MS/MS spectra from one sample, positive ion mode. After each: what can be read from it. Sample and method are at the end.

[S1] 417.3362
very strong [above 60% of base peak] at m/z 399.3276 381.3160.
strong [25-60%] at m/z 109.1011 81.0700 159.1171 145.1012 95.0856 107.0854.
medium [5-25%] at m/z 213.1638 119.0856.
Ion formula C27H45O3+; adduct and structure open. Likely class: Steroids and steroid derivatives. Retention 303 s.
Annotated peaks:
m/z 81.0700 C6H9+
m/z 95.0856 C7H11+
m/z 107.0854 C8H11+
m/z 109.1011 C8H13+
m/z 119.0856 C9H11+
m/z 145.1012 C11H13+
m/z 159.1171 C12H15+
m/z 213.1638 C16H21+
m/z 381.3160 C27H41O+ loss of 2 H2O
m/z 399.3276 C27H43O2+ loss of H2O

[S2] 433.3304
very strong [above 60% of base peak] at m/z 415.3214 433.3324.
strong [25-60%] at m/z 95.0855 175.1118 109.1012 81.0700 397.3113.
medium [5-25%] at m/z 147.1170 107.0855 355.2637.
Level 3: related to the [M+H-H2O]+ ion of cholestan-6-oxo-3,5-diol (LMST01010126), CC(C)CCCC(C)C1CCC2C3CC(=O)C4(O)CC(O)CCC4(C)C3CCC12C, with +O2 (+31.9898 Da). That gives C27H45O4+. Likely change: two more oxygens. The link is tentative. Retention 303 s.
Annotated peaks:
m/z 81.0700 C6H9+
m/z 95.0855 C7H11+
m/z 107.0855 C8H11+
m/z 109.1012 C8H13+
m/z 147.1170 C11H15+
m/z 175.1118 C12H15O+
m/z 397.3113 C27H41O2+ loss of 2 H2O
m/z 415.3214 C27H43O3+ loss of H2O
m/z 433.3324 C27H45O4+ precursor

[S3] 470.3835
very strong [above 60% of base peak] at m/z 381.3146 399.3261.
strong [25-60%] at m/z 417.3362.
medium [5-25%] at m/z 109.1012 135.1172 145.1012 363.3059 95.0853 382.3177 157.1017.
Ion C27H52NO5+, likely [M+NH4]+ of C27H48O5; structure open. Likely class: Steroids and steroid derivatives. Retention 304 s.
Annotated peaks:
m/z 95.0853 C7H11+
m/z 109.1012 C8H13+
m/z 135.1172 C10H15+
m/z 145.1012 C11H13+
m/z 157.1017 C12H13+
m/z 381.3146 C27H41O+ loss of H11NO4
m/z 399.3261 C27H43O2+ loss of H9NO3
m/z 417.3362 C27H45O3+ loss of 2 H2O + NH3
Ranked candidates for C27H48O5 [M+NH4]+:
5beta-Bufol, CC(CCCC(C)(O)CO)C1CCC2C3C(O)CC4CC(O)CCC4(C)C3CC(O)C12C 14%
5b-Cholestane-3a,7a,12a,24,25-pentol, CC(CCC(O)C(C)(C)O)C1CCC2C3C(O)CC4CC(O)CCC4(C)C3CC(O)C12C 8%
5b-Cholestane-3a,7a,12a,23R,25-pentol, CC(CC(O)CC(C)(C)O)C1CCC2C3C(O)CC4CC(O)CCC4(C)C3CC(O)C12C 5%
5beta-cholestane-3alpha,7alpha,12alpha,24,26-pentol, CC(CO)C(O)CCC(C)C1CCC2C3C(O)CC4CC(O)CCC4(C)C3CC(O)C12C 4%
not listed 69%

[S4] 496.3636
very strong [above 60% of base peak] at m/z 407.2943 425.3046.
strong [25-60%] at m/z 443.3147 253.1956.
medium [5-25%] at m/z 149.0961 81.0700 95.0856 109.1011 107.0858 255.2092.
Ion C28H50NO6+, likely [M+NH4]+ of C28H46O6; structure open. Retention 305 s.
Annotated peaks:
m/z 81.0700 C6H9+
m/z 95.0856 C7H11+
m/z 107.0858 C8H11+
m/z 109.1011 C8H13+
m/z 149.0961 C10H13O+
m/z 253.1956 C19H25+
m/z 407.2943 C28H39O2+ loss of H11NO4
m/z 425.3046 C28H41O3+ loss of H9NO3
m/z 443.3147 C28H43O4+ loss of 2 H2O + NH3

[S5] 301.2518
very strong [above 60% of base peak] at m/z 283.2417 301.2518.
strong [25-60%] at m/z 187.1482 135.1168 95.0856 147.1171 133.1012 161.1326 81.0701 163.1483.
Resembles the [M+H-H2O]+ spectrum of Androsterone (CC12CCC3C(CCC4CC(O)CCC43C)C1CCC2=O, m/z 273.2213); the precursor differs by +C2H4. Ion formula C21H33O+. The link is tentative. Retention 306 s.
Annotated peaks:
m/z 81.0701 C6H9+
m/z 95.0856 C7H11+
m/z 133.1012 C10H13+ loss of C11H20O
m/z 135.1168 C10H15+ loss of C11H18O
m/z 147.1171 C11H15+ loss of C10H18O
m/z 161.1326 C12H17+ loss of C9H16O
m/z 163.1483 C12H19+ loss of C9H14O
m/z 187.1482 C14H19+ loss of C7H14O
m/z 283.2417 C21H31+ loss of H2O
m/z 301.2518 C21H33O+ precursor

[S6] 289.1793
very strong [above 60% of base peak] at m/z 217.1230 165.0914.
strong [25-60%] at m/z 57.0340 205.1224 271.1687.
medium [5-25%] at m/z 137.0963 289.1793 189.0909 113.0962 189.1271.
Ion formula C18H25O3+; adduct and structure open. Retention 306 s.
Annotated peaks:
m/z 57.0340 C3H5O+
m/z 113.0962 C7H13O+ loss of C11H12O2
m/z 137.0963 C9H13O+ loss of C9H12O2
m/z 165.0914 C10H13O2+ loss of C8H12O
m/z 189.0909 C12H13O2+ loss of C6H12O
m/z 189.1271 C13H17O+ loss of C5H8O2
m/z 205.1224 C13H17O2+ loss of C5H8O
m/z 217.1230 C14H17O2+ loss of C4H8O
m/z 271.1687 C18H23O2+ loss of H2O
m/z 289.1793 C18H25O3+ precursor

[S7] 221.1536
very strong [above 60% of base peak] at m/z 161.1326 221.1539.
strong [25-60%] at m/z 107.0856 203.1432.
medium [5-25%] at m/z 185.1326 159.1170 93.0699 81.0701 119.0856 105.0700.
Ion formula C14H21O2+; adduct and structure open. Retention 308 s.
Annotated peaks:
m/z 81.0701 C6H9+ loss of C8H12O2
m/z 93.0699 C7H9+ loss of C7H12O2
m/z 105.0700 C8H9+ loss of C6H12O2
m/z 107.0856 C8H11+ loss of C6H10O2
m/z 119.0856 C9H11+ loss of C5H10O2
m/z 159.1170 C12H15+ loss of C2H6O2
m/z 161.1326 C12H17+ loss of C2H4O2
m/z 185.1326 C14H17+ loss of 2 H2O
m/z 203.1432 C14H19O+ loss of H2O
m/z 221.1539 C14H21O2+ precursor

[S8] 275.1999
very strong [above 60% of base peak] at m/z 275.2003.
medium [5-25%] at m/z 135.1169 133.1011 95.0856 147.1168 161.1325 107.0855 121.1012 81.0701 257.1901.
Ion formula C18H27O2+; adduct and structure open. Retention 308 s.
Annotated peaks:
m/z 81.0701 C6H9+ loss of C12H18O2
m/z 95.0856 C7H11+ loss of C11H16O2
m/z 107.0855 C8H11+ loss of C10H16O2
m/z 121.1012 C9H13+ loss of C9H14O2
m/z 133.1011 C10H13+ loss of C8H14O2
m/z 135.1169 C10H15+ loss of C8H12O2
m/z 147.1168 C11H15+ loss of C7H12O2
m/z 161.1325 C12H17+ loss of C6H10O2
m/z 257.1901 C18H25O+ loss of H2O
m/z 275.2003 C18H27O2+ precursor

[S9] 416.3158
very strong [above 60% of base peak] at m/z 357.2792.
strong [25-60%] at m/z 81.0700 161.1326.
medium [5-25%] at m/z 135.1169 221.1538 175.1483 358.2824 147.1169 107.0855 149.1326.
Ion formula C26H42NO3+; adduct and structure open. Retention 308 s.
Annotated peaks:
m/z 81.0700 C6H9+
m/z 107.0855 C8H11+
m/z 135.1169 C10H15+
m/z 147.1169 C11H15+
m/z 149.1326 C11H17+
m/z 161.1326 C12H17+
m/z 175.1483 C13H19+
m/z 221.1538 C14H21O2+ loss of C12H21NO
m/z 357.2792 C24H37O2+ loss of C2H5NO

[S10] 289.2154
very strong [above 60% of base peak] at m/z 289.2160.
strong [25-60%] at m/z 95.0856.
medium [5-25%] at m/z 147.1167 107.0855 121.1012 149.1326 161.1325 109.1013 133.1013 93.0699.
Ion formula C19H29O2+; adduct and structure open. Retention 308 s.
Annotated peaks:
m/z 93.0699 C7H9+ loss of C12H20O2
m/z 95.0856 C7H11+ loss of C12H18O2
m/z 107.0855 C8H11+ loss of C11H18O2
m/z 109.1013 C8H13+ loss of C11H16O2
m/z 121.1012 C9H13+ loss of C10H16O2
m/z 133.1013 C10H13+ loss of C9H16O2
m/z 147.1167 C11H15+ loss of C8H14O2
m/z 149.1326 C11H17+ loss of C8H12O2
m/z 161.1325 C12H17+ loss of C7H12O2
m/z 289.2160 C19H29O2+ precursor

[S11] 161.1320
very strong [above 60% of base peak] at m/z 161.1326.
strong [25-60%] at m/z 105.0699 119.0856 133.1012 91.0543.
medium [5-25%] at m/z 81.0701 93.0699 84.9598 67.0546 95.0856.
Ion formula C12H17+; adduct and structure open. Retention 309 s.
Annotated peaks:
m/z 67.0546 C5H7+ loss of C7H10
m/z 81.0701 C6H9+ loss of C6H8
m/z 91.0543 C7H7+ loss of C5H10
m/z 93.0699 C7H9+ loss of C5H8
m/z 95.0856 C7H11+ loss of C5H6
m/z 105.0699 C8H9+ loss of C4H8
m/z 119.0856 C9H11+ loss of C3H6
m/z 133.1012 C10H13+ loss of C2H4
m/z 161.1326 C12H17+ precursor

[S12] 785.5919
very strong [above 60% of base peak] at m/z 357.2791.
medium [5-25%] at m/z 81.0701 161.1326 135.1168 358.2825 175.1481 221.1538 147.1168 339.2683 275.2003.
Ion formula C48H81O8+; adduct and structure open. Retention 310 s.
Annotated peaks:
m/z 81.0701 C6H9+
m/z 135.1168 C10H15+
m/z 147.1168 C11H15+
m/z 161.1326 C12H17+
m/z 175.1481 C13H19+
m/z 221.1538 C14H21O2+
m/z 275.2003 C18H27O2+
m/z 339.2683 C24H35O+
m/z 357.2791 C24H37O2+
Ranked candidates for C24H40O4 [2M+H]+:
Hyodeoxycholic acid, CC(CCC(=O)O)C1CCC2C3CC(O)C4CC(O)CCC4(C)C3CCC12C 30%
ChenoDeoxyCholic acid, CC(CCC(=O)O)C1CCC2C3C(O)CC4CC(O)CCC4(C)C3CCC12C 12%
CC(CCC(=O)O)C1CCC2C3CCC4CC(O)CCC4(C)C3C(O)CC12C 4%
not listed 54%

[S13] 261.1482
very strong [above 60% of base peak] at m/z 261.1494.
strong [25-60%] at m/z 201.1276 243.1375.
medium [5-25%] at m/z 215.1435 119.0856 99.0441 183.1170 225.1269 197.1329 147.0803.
Ion formula C16H21O3+; adduct and structure open. Retention 317 s.
Annotated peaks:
m/z 99.0441 C5H7O2+ loss of C11H14O
m/z 119.0856 C9H11+ loss of C7H10O3
m/z 147.0803 C10H11O+ loss of C6H10O2
m/z 183.1170 C14H15+ loss of C2H6O3
m/z 197.1329 C15H17+ loss of CH2O2 + H2O
m/z 201.1276 C14H17O+ loss of C2H4O2
m/z 215.1435 C15H19O+ loss of CH2O2
m/z 225.1269 C16H17O+ loss of 2 H2O
m/z 243.1375 C16H19O2+ loss of H2O
m/z 261.1494 C16H21O3+ precursor

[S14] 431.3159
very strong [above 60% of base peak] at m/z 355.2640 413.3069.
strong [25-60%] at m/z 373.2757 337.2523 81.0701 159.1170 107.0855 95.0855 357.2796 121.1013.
No confident match or formula. Retention 318 s.

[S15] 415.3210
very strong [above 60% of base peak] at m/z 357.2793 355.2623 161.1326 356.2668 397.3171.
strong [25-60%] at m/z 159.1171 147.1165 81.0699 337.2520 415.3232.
Ion formula C27H43O3+; adduct and structure open. Retention 318 s.
Annotated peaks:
m/z 81.0699 C6H9+
m/z 147.1165 C11H15+
m/z 159.1171 C12H15+
m/z 161.1326 C12H17+
m/z 337.2520 C24H33O+ loss of C3H10O2
m/z 355.2623 C24H35O2+ loss of C3H8O
m/z 357.2793 C24H37O2+ loss of C3H6O
m/z 415.3232 C27H43O3+ precursor

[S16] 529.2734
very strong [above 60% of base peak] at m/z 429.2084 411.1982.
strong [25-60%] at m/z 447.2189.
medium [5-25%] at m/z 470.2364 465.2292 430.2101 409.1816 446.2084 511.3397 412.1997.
No confident match or formula. Retention 319 s.

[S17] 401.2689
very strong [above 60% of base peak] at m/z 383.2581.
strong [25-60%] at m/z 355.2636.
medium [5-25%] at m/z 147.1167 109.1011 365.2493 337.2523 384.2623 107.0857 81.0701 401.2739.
Ion formula C25H37O4+; adduct and structure open. Retention 320 s.
Annotated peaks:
m/z 81.0701 C6H9+
m/z 107.0857 C8H11+
m/z 109.1011 C8H13+
m/z 147.1167 C11H15+
m/z 337.2523 C24H33O+ loss of CH2O2 + H2O
m/z 355.2636 C24H35O2+ loss of CH2O2
m/z 365.2493 C25H33O2+ loss of 2 H2O
m/z 383.2581 C25H35O3+ loss of H2O

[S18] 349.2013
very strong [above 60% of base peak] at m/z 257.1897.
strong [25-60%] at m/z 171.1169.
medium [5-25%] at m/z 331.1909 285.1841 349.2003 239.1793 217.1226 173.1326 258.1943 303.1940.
Ion C20H29O5+, likely [M+H]+ of C20H28O5; structure open. Retention 321 s.
Annotated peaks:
m/z 171.1169 C13H15+ loss of C7H14O5
m/z 173.1326 C13H17+ loss of C7H12O5
m/z 217.1226 C14H17O2+ loss of C6H12O3
m/z 239.1793 C18H23+ loss of C2H6O5
m/z 257.1897 C18H25O+ loss of C2H4O4
m/z 285.1841 C19H25O2+ loss of CH2O2 + H2O
m/z 303.1940 C19H27O3+ loss of CH2O2
m/z 331.1909 C20H27O4+ loss of H2O
m/z 349.2003 C20H29O5+ precursor
Ranked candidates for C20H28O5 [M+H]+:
Gibberellin A14, C=C1CC23CC1CCC2C1(C)CCC(O)C(C)(C(=O)O)C1C3C(=O)O 31%
not listed 69%

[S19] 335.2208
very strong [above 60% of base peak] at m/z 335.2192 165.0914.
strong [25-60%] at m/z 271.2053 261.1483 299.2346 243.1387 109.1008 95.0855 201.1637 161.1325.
No confident match or formula. Retention 321 s.

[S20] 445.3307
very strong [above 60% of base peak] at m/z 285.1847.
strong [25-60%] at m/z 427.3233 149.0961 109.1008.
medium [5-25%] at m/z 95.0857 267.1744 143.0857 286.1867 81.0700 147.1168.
Ion formula C28H45O4+; adduct and structure open. Retention 322 s.
Annotated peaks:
m/z 81.0700 C6H9+
m/z 95.0857 C7H11+
m/z 109.1008 C8H13+
m/z 143.0857 C11H11+
m/z 147.1168 C11H15+
m/z 149.0961 C10H13O+
m/z 285.1847 C19H25O2+ loss of C9H20O2

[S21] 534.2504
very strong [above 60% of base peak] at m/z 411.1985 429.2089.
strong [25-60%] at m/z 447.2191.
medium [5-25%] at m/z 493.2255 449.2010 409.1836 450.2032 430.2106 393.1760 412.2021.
Unknown. Retention 322 s.

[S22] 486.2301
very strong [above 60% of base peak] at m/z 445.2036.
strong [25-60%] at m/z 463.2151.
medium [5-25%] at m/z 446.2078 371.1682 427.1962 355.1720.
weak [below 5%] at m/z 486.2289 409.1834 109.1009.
Unknown. Retention 324 s.

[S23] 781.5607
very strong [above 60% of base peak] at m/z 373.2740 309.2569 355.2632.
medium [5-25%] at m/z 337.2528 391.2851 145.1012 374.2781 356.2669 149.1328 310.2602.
Ion formula C48H77O8+; adduct and structure open. Likely class: Steroids and steroid derivatives. Retention 325 s.
Annotated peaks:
m/z 145.1012 C11H13+
m/z 149.1328 C11H17+
m/z 309.2569 C23H33+
m/z 337.2528 C24H33O+
m/z 355.2632 C24H35O2+
m/z 373.2740 C24H37O3+
m/z 391.2851 C24H39O4+

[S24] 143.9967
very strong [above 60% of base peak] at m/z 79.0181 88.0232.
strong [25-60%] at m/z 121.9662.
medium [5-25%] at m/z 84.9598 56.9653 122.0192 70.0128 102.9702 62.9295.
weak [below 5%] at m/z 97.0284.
No annotation. Retention 328 s.

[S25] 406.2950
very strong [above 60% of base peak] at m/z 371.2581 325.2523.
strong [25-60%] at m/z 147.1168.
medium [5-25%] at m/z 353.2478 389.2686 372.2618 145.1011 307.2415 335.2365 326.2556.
Ion formula C24H40NO4+; adduct and structure open. Likely class: Steroids and steroid derivatives. Retention 328 s.
Annotated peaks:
m/z 145.1011 C11H13+
m/z 147.1168 C11H15+
m/z 307.2415 C23H31+ loss of CH9NO4
m/z 325.2523 C23H33O+ loss of CH7NO3
m/z 335.2365 C24H31O+ loss of H9NO3
m/z 353.2478 C24H33O2+ loss of 2 H2O + NH3
m/z 371.2581 C24H35O3+ loss of H2O + NH3
m/z 389.2686 C24H37O4+ loss of NH3

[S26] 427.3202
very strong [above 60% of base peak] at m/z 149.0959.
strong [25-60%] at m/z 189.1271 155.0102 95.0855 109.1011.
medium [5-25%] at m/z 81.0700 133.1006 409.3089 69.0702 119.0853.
Ion formula C28H43O3+; adduct and structure open. Retention 330 s.
Annotated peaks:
m/z 69.0702 C5H9+
m/z 81.0700 C6H9+
m/z 95.0855 C7H11+
m/z 109.1011 C8H13+
m/z 119.0853 C9H11+
m/z 133.1006 C10H13+
m/z 149.0959 C10H13O+
m/z 189.1271 C13H17O+
m/z 409.3089 C28H41O2+ loss of H2O

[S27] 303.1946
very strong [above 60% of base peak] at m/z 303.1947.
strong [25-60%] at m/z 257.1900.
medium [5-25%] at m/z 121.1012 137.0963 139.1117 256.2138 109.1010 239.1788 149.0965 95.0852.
Ion formula C19H27O3+; adduct and structure open. Likely class: Prenol lipids. Retention 331 s.
Annotated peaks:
m/z 95.0852 C7H11+
m/z 109.1010 C8H13+ loss of C11H14O3
m/z 121.1012 C9H13+ loss of C10H14O3
m/z 137.0963 C9H13O+ loss of C10H14O2
m/z 139.1117 C9H15O+ loss of C10H12O2
m/z 149.0965 C10H13O+ loss of C9H14O2
m/z 239.1788 C18H23+ loss of CH2O2 + H2O
m/z 257.1900 C18H25O+ loss of CH2O2
m/z 303.1947 C19H27O3+ precursor

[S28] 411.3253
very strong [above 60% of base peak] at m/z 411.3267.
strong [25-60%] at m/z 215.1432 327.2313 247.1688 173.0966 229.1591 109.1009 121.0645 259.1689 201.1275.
Ion formula C28H43O2+; adduct and structure open. Retention 332 s.
Annotated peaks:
m/z 109.1009 C8H13+
m/z 121.0645 C8H9O+
m/z 173.0966 C12H13O+
m/z 201.1275 C14H17O+
m/z 215.1432 C15H19O+ loss of C13H24O
m/z 229.1591 C16H21O+ loss of C12H22O
m/z 247.1688 C16H23O2+ loss of C12H20
m/z 259.1689 C17H23O2+ loss of C11H20
m/z 327.2313 C22H31O2+ loss of C6H12
m/z 411.3267 C28H43O2+ precursor

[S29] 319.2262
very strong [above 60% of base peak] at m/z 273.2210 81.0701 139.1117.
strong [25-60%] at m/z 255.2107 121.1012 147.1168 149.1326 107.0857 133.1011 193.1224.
Ion formula C20H31O3+; adduct and structure open. Likely class: Prenol lipids. Retention 333 s.
Annotated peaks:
m/z 81.0701 C6H9+
m/z 107.0857 C8H11+
m/z 121.1012 C9H13+ loss of C11H18O3
m/z 133.1011 C10H13+ loss of C10H18O3
m/z 139.1117 C9H15O+ loss of C11H16O2
m/z 147.1168 C11H15+ loss of C9H16O3
m/z 149.1326 C11H17+ loss of C9H14O3
m/z 193.1224 C12H17O2+ loss of C8H14O
m/z 255.2107 C19H27+ loss of CH2O2 + H2O
m/z 273.2210 C19H29O+ loss of CH2O2

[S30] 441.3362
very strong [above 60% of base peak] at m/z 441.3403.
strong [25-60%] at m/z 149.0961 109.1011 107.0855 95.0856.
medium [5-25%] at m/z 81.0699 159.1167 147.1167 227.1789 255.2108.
Unassigned. Retention 337 s.

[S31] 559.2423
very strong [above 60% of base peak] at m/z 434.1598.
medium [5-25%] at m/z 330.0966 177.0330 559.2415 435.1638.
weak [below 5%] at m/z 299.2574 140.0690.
Unknown. Retention 338 s.

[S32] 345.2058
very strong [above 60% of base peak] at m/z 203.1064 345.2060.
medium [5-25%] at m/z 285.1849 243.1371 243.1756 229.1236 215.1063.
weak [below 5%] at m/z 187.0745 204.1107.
Ion C21H29O4+, likely [M+H]+ of C21H28O4; structure open. Retention 339 s.
Annotated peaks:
m/z 187.0745 C12H11O2+ loss of C9H18O2
m/z 203.1064 C13H15O2+ loss of C8H14O2
m/z 215.1063 C14H15O2+ loss of C7H14O2
m/z 243.1371 C16H19O2+ loss of C5H10O2
m/z 243.1756 C17H23O+ loss of C4H6O3
m/z 285.1849 C19H25O2+ loss of C2H4O2
m/z 345.2060 C21H29O4+ precursor
Ranked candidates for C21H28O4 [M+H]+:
COC(=O)C1(C)CCCC2(C)c3cc(O)c(C(C)C)cc3C(=O)CC12 13%
COC(=O)C1(C)CCCC2(C)c3cc(OC)c(C(C)=O)cc3CCC12 10%
COC(=O)C1(C)CCCC2(C)c3ccc(C(C)C)cc3OC(=O)CC12 5%
not listed 72%

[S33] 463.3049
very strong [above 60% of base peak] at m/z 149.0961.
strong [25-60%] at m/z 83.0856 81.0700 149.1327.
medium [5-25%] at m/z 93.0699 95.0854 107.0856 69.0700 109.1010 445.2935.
Ion formula C27H43O6+; adduct and structure open. Retention 340 s.
Annotated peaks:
m/z 69.0700 C5H9+
m/z 81.0700 C6H9+
m/z 83.0856 C6H11+
m/z 93.0699 C7H9+
m/z 95.0854 C7H11+
m/z 107.0856 C8H11+
m/z 109.1010 C8H13+
m/z 149.0961 C10H13O+
m/z 149.1327 C11H17+
m/z 445.2935 C27H41O5+ loss of H2O

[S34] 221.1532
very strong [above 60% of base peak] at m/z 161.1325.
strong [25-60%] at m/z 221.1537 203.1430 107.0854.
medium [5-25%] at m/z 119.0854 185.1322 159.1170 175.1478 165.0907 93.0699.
Ion C14H21O2+, likely [M+H]+ of C14H20O2; structure open. Retention 341 s.
Annotated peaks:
m/z 93.0699 C7H9+ loss of C7H12O2
m/z 107.0854 C8H11+ loss of C6H10O2
m/z 119.0854 C9H11+ loss of C5H10O2
m/z 159.1170 C12H15+ loss of C2H6O2
m/z 161.1325 C12H17+ loss of C2H4O2
m/z 165.0907 C10H13O2+ loss of C4H8
m/z 175.1478 C13H19+ loss of CH2O2
m/z 185.1322 C14H17+ loss of 2 H2O
m/z 203.1430 C14H19O+ loss of H2O
m/z 221.1537 C14H21O2+ precursor

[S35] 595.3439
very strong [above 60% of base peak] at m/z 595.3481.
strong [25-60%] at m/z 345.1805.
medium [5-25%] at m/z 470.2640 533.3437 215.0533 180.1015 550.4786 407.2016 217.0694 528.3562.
Unassigned. Retention 341 s.

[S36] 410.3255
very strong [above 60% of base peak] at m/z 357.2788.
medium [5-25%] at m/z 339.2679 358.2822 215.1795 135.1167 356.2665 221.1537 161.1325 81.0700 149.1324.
Putatively Deoxycholic acid (C24H40O4, [M+NH4]+): CC(CCC(=O)O)C1CCC2C3CCC4CC(O)CCC4(C)C3CC(O)C12C The isomer ChenoDeoxyCholic acid (CC(CCC(=O)O)C1CCC2C3C(O)CC4CC(O)CCC4(C)C3CCC12C) fits about as well. Retention 342 s.
Annotated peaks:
m/z 81.0700 C6H9+
m/z 135.1167 C10H15+
m/z 149.1324 C11H17+
m/z 161.1325 C12H17+
m/z 215.1795 C16H23+ loss of C8H21NO4
m/z 221.1537 C14H21O2+ loss of C10H23NO2
m/z 339.2679 C24H35O+ loss of H9NO3
m/z 357.2788 C24H37O2+ loss of 2 H2O + NH3

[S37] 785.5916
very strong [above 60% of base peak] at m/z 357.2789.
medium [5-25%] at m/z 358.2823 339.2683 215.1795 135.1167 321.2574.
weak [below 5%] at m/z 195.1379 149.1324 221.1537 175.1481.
Ion formula C48H81O8+; adduct and structure open. Retention 343 s.
Annotated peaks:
m/z 135.1167 C10H15+
m/z 149.1324 C11H17+
m/z 175.1481 C13H19+
m/z 195.1379 C12H19O2+
m/z 215.1795 C16H23+
m/z 221.1537 C14H21O2+
m/z 321.2574 C24H33+
m/z 339.2683 C24H35O+
m/z 357.2789 C24H37O2+
Ranked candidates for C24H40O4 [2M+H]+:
Deoxycholic acid, CC(CCC(=O)O)C1CCC2C3CCC4CC(O)CCC4(C)C3CC(O)C12C 30%
ChenoDeoxyCholic acid, CC(CCC(=O)O)C1CCC2C3C(O)CC4CC(O)CCC4(C)C3CCC12C 13%
Hyodeoxycholic acid, CC(CCC(=O)O)C1CCC2C3CC(O)C4CC(O)CCC4(C)C3CCC12C 5%
CC(CCC(=O)O)C1CCC2C3CCC4CC(O)CCC4(C)C3C(O)CC12C 4%
1beta,3alpha-Dihydroxy-5beta-cholan-24-oic Acid, CC(CCC(=O)O)C1CCC2C3CCC4CC(O)CC(O)C4(C)C3CCC12C 3%
not listed 45%

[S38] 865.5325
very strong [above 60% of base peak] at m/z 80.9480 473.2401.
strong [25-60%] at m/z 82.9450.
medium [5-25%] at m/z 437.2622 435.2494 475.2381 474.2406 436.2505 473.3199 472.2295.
Not annotated. Retention 344 s.

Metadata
Organism: Rattus norvegicus
Acquired on: maXis
This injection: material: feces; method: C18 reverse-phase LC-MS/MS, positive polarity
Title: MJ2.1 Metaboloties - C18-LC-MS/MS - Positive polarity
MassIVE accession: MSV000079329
